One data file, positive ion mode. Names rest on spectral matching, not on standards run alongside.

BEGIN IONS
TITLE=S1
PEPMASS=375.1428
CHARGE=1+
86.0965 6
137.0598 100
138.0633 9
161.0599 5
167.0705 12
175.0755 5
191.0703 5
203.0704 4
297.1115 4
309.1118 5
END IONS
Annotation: Ion formula C20H23O7+; adduct and structure open. tR 2.0 min.
Candidates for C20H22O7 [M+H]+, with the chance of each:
Nortrachelogenin, COc1cc(CC2COC(=O)C2(O)Cc2ccc(O)c(OC)c2)ccc1O, p=0.06
COc1cc(C2OCC3(OC3c3ccc(O)c(OC)c3)C2CO)ccc1O, p=0.04
none of these, p=0.90
Annotated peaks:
137.0598 = C8H9O2+
161.0599 = C10H9O2+
167.0705 = C9H11O3+
175.0755 = C11H11O2+
191.0703 = C11H11O3+
203.0704 = C12H11O3+
309.1118 = C19H17O4+

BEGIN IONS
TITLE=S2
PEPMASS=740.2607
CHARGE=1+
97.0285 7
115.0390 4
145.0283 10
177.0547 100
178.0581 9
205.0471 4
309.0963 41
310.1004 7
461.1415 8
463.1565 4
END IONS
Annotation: Likely formula C30H42O20 ([M+NH4]+, ion C30H46NO20+). Likely class: Cinnamic acids and derivatives. tR 2.0 min.
Candidates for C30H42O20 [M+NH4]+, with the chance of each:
COc1cc(C=CC(=O)OCC2OC(OC3C(O)COC(OC4COC(OC5COC(O)C(O)C5O)C(O)C4O)C3O)C(O)C2O)ccc1O, p=0.09
COc1cc(C=CC(=O)OCC2OC(OC3C(O)COC(OC4COC(O)C(O)C4O)C3O)C(OC3OCC(O)C(O)C3O)C2O)ccc1O, p=0.07
COc1cc(C=CC(=O)OCC2OC(OC3C(OC4OCC(O)C(O)C4O)COC(OC(CO)C(O)C(O)C=O)C3O)C(O)C2O)ccc1O, p=0.04
none of these, p=0.80
Annotated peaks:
97.0285 = C5H5O2+
145.0283 = C9H5O2+
177.0547 = C10H9O3+
309.0963 = C15H17O7+

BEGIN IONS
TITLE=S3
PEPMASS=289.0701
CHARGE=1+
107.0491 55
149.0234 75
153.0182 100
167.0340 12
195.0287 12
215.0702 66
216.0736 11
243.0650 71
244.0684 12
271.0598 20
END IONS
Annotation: [M+H]+ of Dihydrokaempferol (C15H12O6); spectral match. O=C1c2c(O)cc(O)cc2OC(c2ccc(O)cc2)C1O. tR 2.0 min.
Annotated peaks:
107.0491 = C7H7O+
149.0234 = C8H5O3+
153.0182 = C7H5O4+
167.0340 = C8H7O4+
195.0287 = C9H7O5+ from *C1Oc2cc(O)cc(O)c2C(=O)C1O
215.0702 = C13H11O3+
243.0650 = C14H11O4+
271.0598 = C15H11O5+

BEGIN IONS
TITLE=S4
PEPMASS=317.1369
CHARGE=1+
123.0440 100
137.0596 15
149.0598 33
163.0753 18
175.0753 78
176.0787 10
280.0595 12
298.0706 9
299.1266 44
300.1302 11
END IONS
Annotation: Ion formula C18H21O5+; adduct and structure open. tR 2.1 min.
Annotated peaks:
123.0440 = C7H7O2+
137.0596 = C8H9O2+
149.0598 = C9H9O2+
163.0753 = C10H11O2+
175.0753 = C11H11O2+
299.1266 = C18H19O4+

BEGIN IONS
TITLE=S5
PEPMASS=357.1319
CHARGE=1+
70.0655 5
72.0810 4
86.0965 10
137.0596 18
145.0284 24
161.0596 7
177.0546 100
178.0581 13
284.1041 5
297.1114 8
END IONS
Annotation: Ion formula C20H21O6+; adduct and structure open. tR 2.1 min.
Annotated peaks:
137.0596 = C8H9O2+
145.0284 = C9H5O2+
161.0596 = C10H9O2+
177.0546 = C10H9O3+
297.1114 = C18H17O4+

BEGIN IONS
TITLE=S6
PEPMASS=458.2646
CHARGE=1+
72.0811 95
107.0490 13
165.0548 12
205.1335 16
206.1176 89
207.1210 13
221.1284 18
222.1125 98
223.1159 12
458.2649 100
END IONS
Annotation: Likely formula C25H35N3O5 ([M+H]+, ion C25H36N3O5+). tR 2.1 min.
Candidates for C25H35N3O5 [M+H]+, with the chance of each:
NCCCCN(CCCNC(=O)CCc1ccc(O)cc1)C(=O)CCc1ccc(O)c(O)c1 (in silico), p=0.10
NCCCCN(CCCNC(=O)CCc1ccc(O)c(O)c1)C(=O)CCc1ccc(O)cc1 (in silico), p=0.06
none of these, p=0.84
Annotated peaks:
72.0811 = C4H10N+
107.0490 = C7H7O+
165.0548 = C9H9O3+
205.1335 = C12H17N2O+
206.1176 = C12H16NO2+
221.1284 = C12H17N2O2+
222.1125 = C12H16NO3+
458.2649 = C25H36N3O5+ (precursor)

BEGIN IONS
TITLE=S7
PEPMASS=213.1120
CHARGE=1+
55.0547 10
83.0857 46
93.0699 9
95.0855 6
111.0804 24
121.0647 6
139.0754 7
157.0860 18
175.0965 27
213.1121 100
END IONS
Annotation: Ion formula C11H17O4+; adduct and structure open. tR 2.1 min.
Candidates, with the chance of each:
8-oxo-8-prop-2-ynoxyoctanoic acid, C#CCOC(=O)CCCCCCC(=O)O as [M+H]+, p=0.26
8-(oxiran-2-ylmethoxy)-8-oxooctanoic acid, O=C(O)CCCCCCC(=O)OCC1CO1 as [M+H-H2O]+, p=0.12
none of these, p=0.62
Annotated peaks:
55.0547 = C4H7+
83.0857 = C6H11+
93.0699 = C7H9+
95.0855 = C7H11+
111.0804 = C7H11O+
121.0647 = C8H9O+
139.0754 = C8H11O2+
157.0860 = C8H13O3+
175.0965 = C8H15O4+
213.1121 = C11H17O4+ (precursor)

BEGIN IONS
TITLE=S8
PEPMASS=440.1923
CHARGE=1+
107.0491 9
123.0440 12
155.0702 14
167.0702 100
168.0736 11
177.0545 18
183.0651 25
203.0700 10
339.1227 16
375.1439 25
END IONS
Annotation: Likely formula C21H26O9 ([M+NH4]+, ion C21H30NO9+). tR 2.1 min.
Annotated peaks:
107.0491 = C7H7O+
123.0440 = C7H7O2+
155.0702 = C8H11O3+
167.0702 = C9H11O3+
177.0545 = C10H9O3+
183.0651 = C9H11O4+
203.0700 = C12H11O3+
339.1227 = C20H19O5+
375.1439 = C20H23O7+

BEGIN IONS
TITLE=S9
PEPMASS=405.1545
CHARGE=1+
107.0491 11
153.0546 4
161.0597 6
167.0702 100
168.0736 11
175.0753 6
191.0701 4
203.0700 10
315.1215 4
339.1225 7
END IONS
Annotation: Ion formula C21H25O8+; adduct and structure open. tR 2.1 min.
Annotated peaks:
107.0491 = C7H7O+
153.0546 = C8H9O3+
161.0597 = C10H9O2+
167.0702 = C9H11O3+
175.0753 = C11H11O2+
191.0701 = C11H11O3+
203.0700 = C12H11O3+
315.1215 = C18H19O5+
339.1225 = C20H19O5+

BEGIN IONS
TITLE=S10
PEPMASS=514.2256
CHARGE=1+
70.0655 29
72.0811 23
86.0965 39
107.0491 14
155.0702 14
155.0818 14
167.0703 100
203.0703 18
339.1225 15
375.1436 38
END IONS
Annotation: Ion formula C24H36NO11+; adduct and structure open. tR 2.2 min.
Annotated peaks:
107.0491 = C7H7O+
155.0702 = C8H11O3+
167.0703 = C9H11O3+
203.0703 = C12H11O3+

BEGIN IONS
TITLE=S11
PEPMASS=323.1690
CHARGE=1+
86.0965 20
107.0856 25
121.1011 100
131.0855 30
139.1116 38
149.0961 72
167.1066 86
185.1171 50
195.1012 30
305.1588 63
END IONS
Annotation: Level 4: C14H26O8 | [M+H]+. tR 2.2 min.
Annotated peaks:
107.0856 = C8H11+
121.1011 = C9H13+
131.0855 = C10H11+
139.1116 = C9H15O+
149.0961 = C10H13O+
167.1066 = C10H15O2+
185.1171 = C10H17O3+
195.1012 = C11H15O3+
305.1588 = C14H25O7+

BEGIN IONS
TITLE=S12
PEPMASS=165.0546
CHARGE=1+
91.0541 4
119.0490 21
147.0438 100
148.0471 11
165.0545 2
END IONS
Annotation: p-coumaric acid, C9H8O3, [M+H]+, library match (level 2). SMILES O=C(O)C=Cc1ccc(O)cc1. tR 2.2 min.
Annotated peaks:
91.0541 = C7H7+ benzyl/tropylium
119.0490 = C8H7O+
147.0438 = C9H7O2+ coumaroyl acylium
165.0545 = C9H9O3+ (precursor)

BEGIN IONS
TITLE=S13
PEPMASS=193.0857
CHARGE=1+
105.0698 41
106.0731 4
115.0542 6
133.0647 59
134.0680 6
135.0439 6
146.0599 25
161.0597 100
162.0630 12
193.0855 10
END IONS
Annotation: Ion formula C11H13O3+; adduct and structure open. tR 2.2 min.
Annotated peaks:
105.0698 = C8H9+
115.0542 = C9H7+
133.0647 = C9H9O+
135.0439 = C8H7O2+
161.0597 = C10H9O2+
193.0855 = C11H13O3+ (precursor)

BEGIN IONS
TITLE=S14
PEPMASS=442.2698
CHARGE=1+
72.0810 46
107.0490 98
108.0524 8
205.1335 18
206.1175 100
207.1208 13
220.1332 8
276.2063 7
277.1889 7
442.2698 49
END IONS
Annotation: Likely formula C25H35N3O4 ([M+H]+, ion C25H36N3O4+). Likely class: Phenols. tR 2.3 min.
Candidates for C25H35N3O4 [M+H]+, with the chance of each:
NCCCCN(CCCNC(=O)CCc1ccc(O)cc1)C(=O)CCc1ccc(O)cc1 (in silico), p=0.17
O=C(CCc1ccc(O)cc1)NCCCCNCCCNC(=O)CCc1ccc(O)cc1 (in silico), p=0.03
none of these, p=0.80
Annotated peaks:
72.0810 = C4H10N+
107.0490 = C7H7O+
205.1335 = C12H17N2O+
206.1175 = C12H16NO2+
220.1332 = C13H18NO2+
276.2063 = C16H26N3O+
442.2698 = C25H36N3O4+ (precursor)

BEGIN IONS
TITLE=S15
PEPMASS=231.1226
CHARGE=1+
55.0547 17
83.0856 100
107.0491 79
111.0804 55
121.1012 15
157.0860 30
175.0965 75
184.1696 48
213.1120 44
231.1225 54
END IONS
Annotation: Ion formula C11H19O5+; adduct and structure open. tR 2.3 min.
Annotated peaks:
55.0547 = C4H7+
83.0856 = C6H11+
107.0491 = C7H7O+
111.0804 = C7H11O+
121.1012 = C9H13+
157.0860 = C8H13O3+
175.0965 = C8H15O4+
213.1120 = C11H17O4+
231.1225 = C11H19O5+ (precursor)

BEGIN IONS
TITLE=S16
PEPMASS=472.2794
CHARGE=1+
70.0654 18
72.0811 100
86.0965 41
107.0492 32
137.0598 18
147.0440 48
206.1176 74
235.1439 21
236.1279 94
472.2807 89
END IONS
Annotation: Likely formula C26H37N3O5 ([M+H]+, ion C26H38N3O5+). tR 2.4 min.
Candidates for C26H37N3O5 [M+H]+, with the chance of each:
COc1cc(CCC(=O)NCCCN(CCCCN)C(=O)CCc2ccc(O)cc2)ccc1O (in silico), p=0.12
COc1cc(CCC(=O)N(CCCCN)CCCNC(=O)CCc2ccc(O)cc2)ccc1O (in silico), p=0.05
none of these, p=0.83
Annotated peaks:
70.0654 = C4H8N+
72.0811 = C4H10N+
86.0965 = C5H12N+
107.0492 = C7H7O+
137.0598 = C8H9O2+
147.0440 = C9H7O2+
206.1176 = C12H16NO2+
235.1439 = C13H19N2O2+
236.1279 = C13H18NO3+
472.2807 = C26H38N3O5+ (precursor)

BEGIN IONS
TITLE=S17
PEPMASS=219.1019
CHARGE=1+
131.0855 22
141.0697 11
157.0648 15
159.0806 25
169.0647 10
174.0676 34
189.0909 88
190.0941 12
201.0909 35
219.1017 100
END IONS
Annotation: Ion formula C13H15O3+; adduct and structure open. tR 2.4 min.
Annotated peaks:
131.0855 = C10H11+
141.0697 = C11H9+
157.0648 = C11H9O+
159.0806 = C11H11O+
169.0647 = C12H9O+
174.0676 = C11H10O2+•
189.0909 = C12H13O2+
201.0909 = C13H13O2+
219.1017 = C13H15O3+ (precursor)

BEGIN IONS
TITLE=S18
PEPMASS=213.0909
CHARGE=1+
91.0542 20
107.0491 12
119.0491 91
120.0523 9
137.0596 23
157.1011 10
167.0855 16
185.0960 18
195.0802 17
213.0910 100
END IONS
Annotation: Ion formula C14H13O2+; adduct and structure open. tR 2.4 min.
Annotated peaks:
91.0542 = C7H7+
107.0491 = C7H7O+
119.0491 = C8H7O+
137.0596 = C8H9O2+
157.1011 = C12H13+
167.0855 = C13H11+
185.0960 = C13H13O+
195.0802 = C14H11O+
213.0910 = C14H13O2+ (precursor)

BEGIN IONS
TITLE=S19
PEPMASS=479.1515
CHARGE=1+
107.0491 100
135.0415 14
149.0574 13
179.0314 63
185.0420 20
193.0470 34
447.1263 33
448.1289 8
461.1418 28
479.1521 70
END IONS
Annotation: Likely formula C21H28O11 ([M+Na]+, ion C21H28NaO11+). tR 2.5 min.
Annotated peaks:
107.0491 = C7H7O+
135.0415 = C6H8NaO2+
149.0574 = C7H10NaO2+
179.0314 = C7H8NaO4+
185.0420 = C6H10NaO5+
193.0470 = C8H10NaO4+
447.1263 = C20H24NaO10+
461.1418 = C21H26NaO10+
479.1521 = C21H28NaO11+ (precursor)

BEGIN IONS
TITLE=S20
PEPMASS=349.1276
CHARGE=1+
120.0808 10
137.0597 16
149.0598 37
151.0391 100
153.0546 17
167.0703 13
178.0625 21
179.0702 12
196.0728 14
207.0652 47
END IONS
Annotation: Likely formula C18H20O7 ([M+H]+, ion C18H21O7+). tR 2.5 min.
Candidates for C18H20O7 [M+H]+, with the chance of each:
COc1cc(C(=O)C(CO)Oc2c(OC)cccc2OC)ccc1O (in silico), p=0.09
COc1cc(C(=O)C(CO)Oc2ccc(CO)cc2OC)ccc1O (in silico), p=0.04
none of these, p=0.87
Annotated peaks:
137.0597 = C8H9O2+
149.0598 = C9H9O2+
151.0391 = C8H7O3+
153.0546 = C8H9O3+
167.0703 = C9H11O3+
178.0625 = C10H10O3+•
179.0702 = C10H11O3+
196.0728 = C10H12O4+•
207.0652 = C11H11O4+

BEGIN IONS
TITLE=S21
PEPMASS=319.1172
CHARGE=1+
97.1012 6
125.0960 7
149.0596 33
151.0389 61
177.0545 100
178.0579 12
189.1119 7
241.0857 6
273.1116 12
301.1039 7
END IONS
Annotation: Likely formula C17H18O6 ([M+H]+, ion C17H19O6+). tR 2.5 min.
Candidates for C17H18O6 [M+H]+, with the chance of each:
COc1cc(C(=O)C(CO)c2ccc(O)c(OC)c2)ccc1O, p=0.31
Erone, COc1cc(C(=O)C(CO)Oc2ccccc2OC)ccc1O, p=0.18
COc1ccc(C(=O)C(O)Cc2ccc(O)c(OC)c2)c(O)c1, p=0.07
COc1ccc(O)c(C(=O)C(CO)c2ccc(OC)c(O)c2)c1, p=0.04
none of these, p=0.40
Annotated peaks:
97.1012 = C7H13+
125.0960 = C8H13O+
149.0596 = C9H9O2+
151.0389 = C8H7O3+
177.0545 = C10H9O3+
241.0857 = C15H13O3+
273.1116 = C16H17O4+

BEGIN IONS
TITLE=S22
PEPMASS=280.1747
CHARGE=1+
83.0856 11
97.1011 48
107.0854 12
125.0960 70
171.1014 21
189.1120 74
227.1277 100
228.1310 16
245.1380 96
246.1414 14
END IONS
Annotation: Likely formula C12H22O6 ([M+NH4]+, ion C12H26NO6+). tR 2.5 min.
Annotated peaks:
83.0856 = C6H11+
97.1011 = C7H13+
107.0854 = C8H11+
125.0960 = C8H13O+
171.1014 = C9H15O3+
189.1120 = C9H17O4+
227.1277 = C12H19O4+
245.1380 = C12H21O5+

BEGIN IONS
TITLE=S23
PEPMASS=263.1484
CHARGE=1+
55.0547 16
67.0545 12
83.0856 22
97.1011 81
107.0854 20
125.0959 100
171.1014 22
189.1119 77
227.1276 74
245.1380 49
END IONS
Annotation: [M+H]+ of C12H22O6. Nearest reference: MG 9:1;O2; the fit is partial. Only the carbons, unsaturation and extra oxygens of the chain are known. tR 2.5 min.
Annotated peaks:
55.0547 = C4H7+
67.0545 = C5H7+
83.0856 = C6H11+
97.1011 = C7H13+
107.0854 = C8H11+
125.0959 = C8H13O+
171.1014 = C9H15O3+
189.1119 = C9H17O4+
227.1276 = C12H19O4+
245.1380 = C12H21O5+

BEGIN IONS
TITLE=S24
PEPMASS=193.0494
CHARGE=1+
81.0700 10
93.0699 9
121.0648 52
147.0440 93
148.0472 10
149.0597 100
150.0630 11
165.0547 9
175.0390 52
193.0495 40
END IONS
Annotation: Best ion formula, uncertain: C10H9O4+. This ion alone may not settle the call. tR 2.6 min.
Annotated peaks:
93.0699 = C7H9+
121.0648 = C8H9O+
147.0440 = C9H7O2+
149.0597 = C9H9O2+
165.0547 = C9H9O3+
175.0390 = C10H7O3+
193.0495 = C10H9O4+ (precursor)

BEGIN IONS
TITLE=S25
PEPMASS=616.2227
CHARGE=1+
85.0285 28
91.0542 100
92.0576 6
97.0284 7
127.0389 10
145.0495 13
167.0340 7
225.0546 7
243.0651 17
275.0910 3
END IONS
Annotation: Likely formula C27H34O15 ([M+NH4]+, ion C27H38NO15+). Likely class: Organooxygen compounds. tR 2.6 min.
Annotated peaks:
85.0285 = C4H5O2+
91.0542 = C7H7+
97.0284 = C5H5O2+
127.0389 = C6H7O3+
145.0495 = C6H9O4+
167.0340 = C8H7O4+
225.0546 = C14H9O3+
243.0651 = C14H11O4+

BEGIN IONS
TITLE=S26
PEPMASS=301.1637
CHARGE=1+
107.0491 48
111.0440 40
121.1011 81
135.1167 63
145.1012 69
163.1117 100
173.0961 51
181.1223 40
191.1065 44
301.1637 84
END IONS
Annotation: Ion formula C15H25O6+; adduct and structure open. tR 2.6 min.
Annotated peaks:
107.0491 = C7H7O+
111.0440 = C6H7O2+
121.1011 = C9H13+
135.1167 = C10H15+
145.1012 = C11H13+
163.1117 = C11H15O+
173.0961 = C12H13O+
181.1223 = C11H17O2+
191.1065 = C12H15O2+
301.1637 = C15H25O6+ (precursor)

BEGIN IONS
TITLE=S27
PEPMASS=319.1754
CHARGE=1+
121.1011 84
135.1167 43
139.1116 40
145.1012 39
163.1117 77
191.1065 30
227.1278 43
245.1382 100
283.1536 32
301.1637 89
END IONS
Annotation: Likely formula C15H26O7 ([M+H]+, ion C15H27O7+). tR 2.6 min.
Annotated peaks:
121.1011 = C9H13+
135.1167 = C10H15+
139.1116 = C9H15O+
145.1012 = C11H13+
163.1117 = C11H15O+
191.1065 = C12H15O2+
227.1278 = C12H19O4+
245.1382 = C12H21O5+
283.1536 = C15H23O5+
301.1637 = C15H25O6+

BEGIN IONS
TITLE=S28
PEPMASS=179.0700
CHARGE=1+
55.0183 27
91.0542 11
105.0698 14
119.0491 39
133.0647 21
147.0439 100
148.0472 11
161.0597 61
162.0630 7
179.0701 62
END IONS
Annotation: Putatively Coniferyl aldehyde (C10H10O3, [M+H]+): COc1cc(C=CC=O)ccc1O. tR 2.6 min.
Annotated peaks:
55.0183 = C3H3O+
91.0542 = C7H7+ benzyl/tropylium
105.0698 = C8H9+
119.0491 = C8H7O+
133.0647 = C9H9O+
147.0439 = C9H7O2+ coumaroyl acylium
161.0597 = C10H9O2+
179.0701 = C10H11O3+ (precursor)

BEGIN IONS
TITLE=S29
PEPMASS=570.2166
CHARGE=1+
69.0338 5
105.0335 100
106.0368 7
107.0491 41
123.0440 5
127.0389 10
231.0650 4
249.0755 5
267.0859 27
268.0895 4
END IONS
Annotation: Likely formula C26H32O13 ([M+NH4]+, ion C26H36NO13+). tR 2.7 min.
Annotated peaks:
69.0338 = C4H5O+
105.0335 = C7H5O+
107.0491 = C7H7O+
123.0440 = C7H7O2+
127.0389 = C6H7O3+
249.0755 = C13H13O5+
267.0859 = C13H15O6+

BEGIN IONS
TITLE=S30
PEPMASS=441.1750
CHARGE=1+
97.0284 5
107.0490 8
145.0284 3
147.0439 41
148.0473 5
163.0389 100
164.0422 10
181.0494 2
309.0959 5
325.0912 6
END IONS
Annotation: C21H28O10, [M+H]+: O=C(C=Cc1ccc(O)c(O)c1)OCC1OC(OC2CCCCC2O)C(O)C(O)C1O or an isomer (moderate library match). tR 2.7 min.
Annotated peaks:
107.0490 = C7H7O+
145.0284 = C9H5O2+
163.0389 = C9H7O3+
181.0494 = C9H9O4+
325.0912 = C15H17O8+

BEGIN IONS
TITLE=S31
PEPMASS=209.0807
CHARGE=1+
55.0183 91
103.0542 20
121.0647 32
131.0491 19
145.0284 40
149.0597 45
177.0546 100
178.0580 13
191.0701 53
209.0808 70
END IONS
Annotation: Putatively Sinapaldehyde (C11H12O4, [M+H]+): COc1cc(C=CC=O)cc(OC)c1O No standard was run, so an isomer is possible. tR 2.7 min.
Annotated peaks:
55.0183 = C3H3O+
103.0542 = C8H7+
121.0647 = C8H9O+
131.0491 = C9H7O+
145.0284 = C9H5O2+
149.0597 = C9H9O2+
177.0546 = C10H9O3+ feruloyl acylium
191.0701 = C11H11O3+
209.0808 = C11H13O4+ (precursor)

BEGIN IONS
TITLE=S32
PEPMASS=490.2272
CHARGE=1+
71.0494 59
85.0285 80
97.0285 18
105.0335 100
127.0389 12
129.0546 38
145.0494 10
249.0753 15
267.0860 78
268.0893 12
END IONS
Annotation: Likely formula C22H32O11 ([M+NH4]+, ion C22H36NO11+). tR 2.7 min.
Annotated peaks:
71.0494 = C4H7O+
85.0285 = C4H5O2+
97.0285 = C5H5O2+
105.0335 = C7H5O+
127.0389 = C6H7O3+
129.0546 = C6H9O3+
145.0494 = C6H9O4+
249.0753 = C13H13O5+
267.0860 = C13H15O6+

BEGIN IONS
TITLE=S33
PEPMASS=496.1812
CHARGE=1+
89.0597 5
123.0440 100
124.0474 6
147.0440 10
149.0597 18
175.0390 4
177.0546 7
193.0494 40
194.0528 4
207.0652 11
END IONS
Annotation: Likely formula C23H26O11 ([M+NH4]+, ion C23H30NO11+). tR 2.7 min.
Annotated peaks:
89.0597 = C4H9O2+
123.0440 = C7H7O2+
147.0440 = C9H7O2+
149.0597 = C9H9O2+
175.0390 = C10H7O3+
177.0546 = C10H9O3+
193.0494 = C10H9O4+
207.0652 = C11H11O4+

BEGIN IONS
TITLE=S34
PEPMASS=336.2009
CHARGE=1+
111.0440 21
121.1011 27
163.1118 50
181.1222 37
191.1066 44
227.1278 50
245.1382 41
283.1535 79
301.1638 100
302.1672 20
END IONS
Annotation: Likely formula C15H26O7 ([M+NH4]+, ion C15H30NO7+). tR 2.7 min.
Annotated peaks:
111.0440 = C6H7O2+
121.1011 = C9H13+
163.1118 = C11H15O+
181.1222 = C11H17O2+
191.1066 = C12H15O2+
227.1278 = C12H19O4+
245.1382 = C12H21O5+
283.1535 = C15H23O5+
301.1638 = C15H25O6+

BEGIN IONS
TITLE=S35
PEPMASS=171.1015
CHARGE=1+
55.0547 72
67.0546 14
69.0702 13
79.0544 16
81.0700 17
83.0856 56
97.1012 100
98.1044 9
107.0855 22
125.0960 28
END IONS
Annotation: Ion formula C9H15O3+; adduct and structure open. tR 2.7 min.
Annotated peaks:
55.0547 = C4H7+
67.0546 = C5H7+
69.0702 = C5H9+
79.0544 = C6H7+
81.0700 = C6H9+
83.0856 = C6H11+
97.1012 = C7H13+
107.0855 = C8H11+
125.0960 = C8H13O+

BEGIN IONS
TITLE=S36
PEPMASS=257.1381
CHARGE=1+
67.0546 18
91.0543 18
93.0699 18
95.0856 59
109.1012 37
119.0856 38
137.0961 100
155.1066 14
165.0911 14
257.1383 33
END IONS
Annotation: Ion formula C13H21O5+; adduct and structure open. tR 2.8 min.
Annotated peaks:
67.0546 = C5H7+
91.0543 = C7H7+
93.0699 = C7H9+
95.0856 = C7H11+
109.1012 = C8H13+
119.0856 = C9H11+
137.0961 = C9H13O+
155.1066 = C9H15O2+
165.0911 = C10H13O2+
257.1383 = C13H21O5+ (precursor)

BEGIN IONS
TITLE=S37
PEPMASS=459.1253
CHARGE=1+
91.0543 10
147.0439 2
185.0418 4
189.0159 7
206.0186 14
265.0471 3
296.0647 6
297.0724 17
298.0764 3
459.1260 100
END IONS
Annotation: Likely formula C21H24O10 ([M+Na]+, ion C21H24NaO10+). tR 2.9 min.
Annotated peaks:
91.0543 = C7H7+
147.0439 = C9H7O2+
185.0418 = C6H10NaO5+
189.0159 = C8H6NaO4+
206.0186 = C8H7NaO5+•
265.0471 = C14H10NaO4+
296.0647 = C15H13NaO5+•
297.0724 = C15H14NaO5+
459.1260 = C21H24NaO10+ (precursor)

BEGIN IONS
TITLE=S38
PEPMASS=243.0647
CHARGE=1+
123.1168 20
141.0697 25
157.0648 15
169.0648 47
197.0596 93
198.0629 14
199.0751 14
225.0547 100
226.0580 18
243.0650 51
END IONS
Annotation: Likely formula C14H10O4 ([M+H]+, ion C14H11O4+). tR 2.9 min.
Annotated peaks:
141.0697 = C11H9+
157.0648 = C11H9O+
169.0648 = C12H9O+
197.0596 = C13H9O2+
199.0751 = C13H11O2+
225.0547 = C14H9O3+
243.0650 = C14H11O4+ (precursor)

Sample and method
Source: Mus musculus
Acquired on: Q Exactive
Preparation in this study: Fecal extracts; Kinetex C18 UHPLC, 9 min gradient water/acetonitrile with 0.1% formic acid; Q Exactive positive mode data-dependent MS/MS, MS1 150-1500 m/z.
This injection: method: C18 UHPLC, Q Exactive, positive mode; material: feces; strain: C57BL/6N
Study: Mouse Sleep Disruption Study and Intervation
